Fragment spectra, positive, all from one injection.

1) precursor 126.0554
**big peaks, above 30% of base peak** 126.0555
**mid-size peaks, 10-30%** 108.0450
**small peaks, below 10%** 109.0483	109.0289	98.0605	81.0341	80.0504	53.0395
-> Composition C6H8NO2+; not identified further. Estimated probability 1.00. Eluted at 22.3 min.
Fragment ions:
- 126.0555: C6H8NO2+ (precursor)
- 109.0289: C6H5O2+ loss of NH3
- 108.0450: C6H6NO+ loss of H2O
- 98.0605: C5H8NO+ loss of CO
- 81.0341: C5H5O+ loss of CH3NO
- 80.0504: C5H6N+ loss of CH2O2
- 53.0395: C4H5+ loss of C2H3NO2

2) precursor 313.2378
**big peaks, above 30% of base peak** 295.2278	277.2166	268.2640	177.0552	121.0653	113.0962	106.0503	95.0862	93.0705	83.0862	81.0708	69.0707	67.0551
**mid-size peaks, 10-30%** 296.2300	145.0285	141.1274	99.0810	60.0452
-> Composition C18H33O4+; not identified further. Estimated probability 1.00. Eluted at 22.0 min.
Fragment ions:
- 295.2278: C18H31O3+ loss of H2O
- 141.1274: C9H17O+
- 121.0653: C8H9O+
- 113.0962: C7H13O+
- 99.0810: C6H11O+
- 95.0862: C7H11+
- 93.0705: C7H9+
- 83.0862: C6H11+
- 81.0708: C6H9+
- 69.0707: C5H9+
- 67.0551: C5H7+

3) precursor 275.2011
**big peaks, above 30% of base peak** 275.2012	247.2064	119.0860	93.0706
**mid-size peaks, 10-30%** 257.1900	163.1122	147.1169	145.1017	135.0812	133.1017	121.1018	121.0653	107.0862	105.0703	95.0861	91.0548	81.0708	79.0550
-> Composition C18H27O2+; not identified further. Estimated probability 1.00. Eluted at 21.9 min.
Fragment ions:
- 275.2012: C18H27O2+ (precursor)
- 247.2064: C17H27O+ loss of CO
- 163.1122: C11H15O+
- 147.1169: C11H15+
- 145.1017: C11H13+
- 135.0812: C9H11O+
- 133.1017: C10H13+
- 121.1018: C9H13+
- 121.0653: C8H9O+
- 119.0860: C9H11+
- 107.0862: C8H11+
- 105.0703: C8H9+
- 95.0861: C7H11+
- 93.0706: C7H9+
- 91.0548: C7H7+
- 81.0708: C6H9+
- 79.0550: C6H7+

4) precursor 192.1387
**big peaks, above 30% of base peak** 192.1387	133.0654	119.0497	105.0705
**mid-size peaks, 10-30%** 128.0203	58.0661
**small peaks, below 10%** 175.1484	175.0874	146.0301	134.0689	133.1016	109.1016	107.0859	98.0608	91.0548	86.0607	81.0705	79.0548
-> Composition C12H18NO+; not identified further. Estimated probability 0.99. Eluted at 22.3 min.
Fragment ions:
- 192.1387: C12H18NO+ (precursor)
- 133.1016: C10H13+ loss of C2H5NO
- 133.0654: C9H9O+ loss of C3H9N
- 119.0497: C8H7O+ loss of C4H11N
- 109.1016: C8H13+ loss of C4H5NO
- 107.0859: C8H11+ loss of C4H7NO
- 105.0705: C8H9+ loss of C4H9NO
- 98.0608: C5H8NO+ loss of C7H10
- 91.0548: C7H7+
- 86.0607: C4H8NO+
- 81.0705: C6H9+
- 79.0548: C6H7+
- 58.0661: C3H8N+

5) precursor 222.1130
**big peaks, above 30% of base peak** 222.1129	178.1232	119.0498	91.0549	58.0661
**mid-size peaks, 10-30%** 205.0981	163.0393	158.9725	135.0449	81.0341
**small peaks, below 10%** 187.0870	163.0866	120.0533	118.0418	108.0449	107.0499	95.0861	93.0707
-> Composition C12H16NO3+; not identified further. Estimated probability 1.00. Eluted at 22.4 min.
Fragment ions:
- 222.1129: C12H16NO3+ (precursor)
- 178.1232: C11H16NO+ loss of CO2
- 163.0393: C9H7O3+ loss of C3H9N
- 135.0449: C8H7O2+ loss of C4H9NO
- 119.0498: C8H7O+
- 118.0418: C8H6O+•
- 108.0449: C6H6NO+
- 107.0499: C7H7O+
- 95.0861: C7H11+
- 93.0707: C7H9+
- 91.0549: C7H7+
- 81.0341: C5H5O+
- 58.0661: C3H8N+

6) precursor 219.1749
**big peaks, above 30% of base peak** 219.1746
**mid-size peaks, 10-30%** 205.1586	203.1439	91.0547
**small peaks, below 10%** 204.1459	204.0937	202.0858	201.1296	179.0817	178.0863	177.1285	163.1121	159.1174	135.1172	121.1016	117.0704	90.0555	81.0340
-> Composition C15H23O+; not identified further. Estimated probability 1.00. Eluted at 22.3 min.
Possible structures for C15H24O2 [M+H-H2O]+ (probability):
- 3,5-Di-tert-butyl-4-hydroxybenzyl alcohol, CC(C)(C)c1cc(CO)cc(C(C)(C)C)c1O: 0.06
- 2,6-di-tert-butyl-4-methoxyphenol, COc1cc(C(C)(C)C)c(O)c(C(C)(C)C)c1: 0.05
- other: 0.89
Fragment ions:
- 219.1746: C15H23O+ (precursor)
- 203.1439: C14H19O+ loss of CH4
- 177.1285: C12H17O+ loss of C3H6
- 163.1121: C11H15O+ loss of C4H8
- 159.1174: C12H15+ loss of C3H8O
- 135.1172: C10H15+ loss of C5H8O
- 121.1016: C9H13+ loss of C6H10O
- 117.0704: C9H9+
- 91.0547: C7H7+
- 81.0340: C5H5O+

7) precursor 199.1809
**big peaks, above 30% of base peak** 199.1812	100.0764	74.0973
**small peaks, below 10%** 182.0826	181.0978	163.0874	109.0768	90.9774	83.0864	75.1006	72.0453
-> Ion C11H23N2O+, likely [M+H]+ of C11H22N2O; structure open. Estimated probability 0.97. Eluted at 22.1 min.
Possible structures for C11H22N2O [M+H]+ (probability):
- 3-cyclohexyl-1,1-diethylurea, CCN(CC)C(=O)NC1CCCCC1: 0.17
- 3-(cyclopentylmethyl)-1,1-diethylurea, CCN(CC)C(=O)NCC1CCCC1: 0.05
- other: 0.78
Fragment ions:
- 199.1812: C11H23N2O+ (precursor)
- 109.0768: C6H9N2+ loss of C5H14O
- 100.0764: C5H10NO+ loss of C6H13N
- 83.0864: C6H11+
- 74.0973: C4H12N+
- 72.0453: C3H6NO+

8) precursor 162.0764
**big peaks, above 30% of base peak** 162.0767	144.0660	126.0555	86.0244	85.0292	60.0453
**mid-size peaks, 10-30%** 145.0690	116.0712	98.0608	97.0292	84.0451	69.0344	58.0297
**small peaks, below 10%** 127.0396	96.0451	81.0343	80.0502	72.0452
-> Composition C6H12NO4+; not identified further. Estimated probability 1.00. Eluted at 22.4 min.
Possible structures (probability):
- 2-amino-3,4,5,6-tetrahydroxyhexanal, NC(C=O)C(O)C(O)C(O)CO as [M+H-H2O]+: 0.11
- Glucosamine, NC1C(O)OC(CO)C(O)C1O as [M+H-H2O]+: 0.05
- 3-amino-2,3-dideoxy-scyllo-inosose, NC1CC(=O)C(O)C(O)C1O as [M+H]+: 0.03
- other: 0.81
Fragment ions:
- 162.0767: C6H12NO4+ (precursor)
- 144.0660: C6H10NO3+ loss of H2O
- 127.0396: C6H7O3+ loss of H2O + NH3
- 126.0555: C6H8NO2+ loss of 2 H2O
- 116.0712: C5H10NO2+ loss of CH2O2
- 98.0608: C5H8NO+ loss of CH2O2 + H2O
- 97.0292: C5H5O2+ loss of CH7NO2
- 96.0451: C5H6NO+ loss of CH6O3
- 86.0244: C3H4NO2+ loss of C3H8O2
- 85.0292: C4H5O2+ loss of C2H7NO2
- 84.0451: C4H6NO+ loss of C2H6O3
- 81.0343: C5H5O+ loss of CH7NO3
- 80.0502: C5H6N+ loss of CH6O4
- 72.0452: C3H6NO+ loss of C3H6O3
- 69.0344: C4H5O+ loss of C2H7NO3
- 60.0453: C2H6NO+
- 58.0297: C2H4NO+

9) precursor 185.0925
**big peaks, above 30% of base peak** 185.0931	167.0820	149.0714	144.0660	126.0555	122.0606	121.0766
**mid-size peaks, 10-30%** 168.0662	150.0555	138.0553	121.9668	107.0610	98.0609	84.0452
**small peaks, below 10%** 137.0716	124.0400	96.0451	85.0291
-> Composition C8H13N2O3+; not identified further. Estimated probability 0.99. Eluted at 22.2 min.
Fragment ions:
- 185.0931: C8H13N2O3+ (precursor)
- 168.0662: C8H10NO3+ loss of NH3
- 167.0820: C8H11N2O2+ loss of H2O
- 150.0555: C8H8NO2+ loss of H2O + NH3
- 149.0714: C8H9N2O+ loss of 2 H2O
- 144.0660: C6H10NO3+ loss of C2H3N
- 138.0553: C7H8NO2+ loss of CH5NO
- 137.0716: C7H9N2O+ loss of CH4O2
- 126.0555: C6H8NO2+ loss of C2H5NO
- 124.0400: C6H6NO2+ loss of C2H7NO
- 122.0606: C7H8NO+ loss of CH5NO2
- 121.0766: C7H9N2+ loss of CH2O2 + H2O
- 107.0610: C6H7N2+ loss of C2H6O3
- 98.0609: C5H8NO+ loss of C3H5NO2
- 96.0451: C5H6NO+ loss of C3H7NO2
- 85.0291: C4H5O2+
- 84.0452: C4H6NO+

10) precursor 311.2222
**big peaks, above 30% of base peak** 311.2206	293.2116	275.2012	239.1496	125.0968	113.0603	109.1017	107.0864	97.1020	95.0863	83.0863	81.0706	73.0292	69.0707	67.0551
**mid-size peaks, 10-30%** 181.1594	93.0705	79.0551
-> Composition C18H31O4+; not identified further. Estimated probability 1.00. Eluted at 22.2 min.
Fragment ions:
- 311.2206: C18H31O4+ (precursor)
- 293.2116: C18H29O3+ loss of H2O
- 275.2012: C18H27O2+ loss of 2 H2O
- 181.1594: C12H21O+
- 125.0968: C8H13O+
- 113.0603: C6H9O2+
- 109.1017: C8H13+
- 107.0864: C8H11+
- 97.1020: C7H13+
- 95.0863: C7H11+
- 93.0705: C7H9+
- 83.0863: C6H11+
- 81.0706: C6H9+
- 79.0551: C6H7+
- 73.0292: C3H5O2+
- 69.0707: C5H9+
- 67.0551: C5H7+

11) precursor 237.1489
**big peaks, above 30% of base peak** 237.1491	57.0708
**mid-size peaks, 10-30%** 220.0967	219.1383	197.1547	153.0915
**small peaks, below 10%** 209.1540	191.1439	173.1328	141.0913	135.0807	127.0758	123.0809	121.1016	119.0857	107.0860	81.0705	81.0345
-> Composition C14H21O3+; not identified further. Estimated probability 0.99. Eluted at 22.1 min.
Fragment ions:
- 237.1491: C14H21O3+ (precursor)
- 219.1383: C14H19O2+ loss of H2O
- 209.1540: C13H21O2+ loss of CO
- 191.1439: C13H19O+ loss of CH2O2
- 173.1328: C13H17+ loss of CH2O2 + H2O
- 153.0915: C9H13O2+ loss of C5H8O
- 141.0913: C8H13O2+ loss of C6H8O
- 135.0807: C9H11O+
- 127.0758: C7H11O2+
- 123.0809: C8H11O+
- 121.1016: C9H13+
- 119.0857: C9H11+
- 107.0860: C8H11+
- 81.0705: C6H9+
- 81.0345: C5H5O+
- 57.0708: C4H9+

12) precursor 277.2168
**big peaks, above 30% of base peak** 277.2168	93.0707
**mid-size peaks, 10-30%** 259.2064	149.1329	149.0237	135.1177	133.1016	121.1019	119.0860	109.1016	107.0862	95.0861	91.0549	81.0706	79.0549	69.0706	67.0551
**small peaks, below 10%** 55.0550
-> Composition C18H29O2+; not identified further. Estimated probability 1.00. Eluted at 21.9 min.
Fragment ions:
- 277.2168: C18H29O2+ (precursor)
- 259.2064: C18H27O+ loss of H2O
- 149.1329: C11H17+
- 135.1177: C10H15+
- 133.1016: C10H13+
- 121.1019: C9H13+
- 119.0860: C9H11+
- 109.1016: C8H13+
- 107.0862: C8H11+
- 95.0861: C7H11+
- 93.0707: C7H9+
- 91.0549: C7H7+
- 81.0706: C6H9+
- 79.0549: C6H7+
- 69.0706: C5H9+
- 67.0551: C5H7+
- 55.0550: C4H7+

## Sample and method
Source: Cyrtopodium glutiniferum
Instrument: Q Exactive Plus
Preparation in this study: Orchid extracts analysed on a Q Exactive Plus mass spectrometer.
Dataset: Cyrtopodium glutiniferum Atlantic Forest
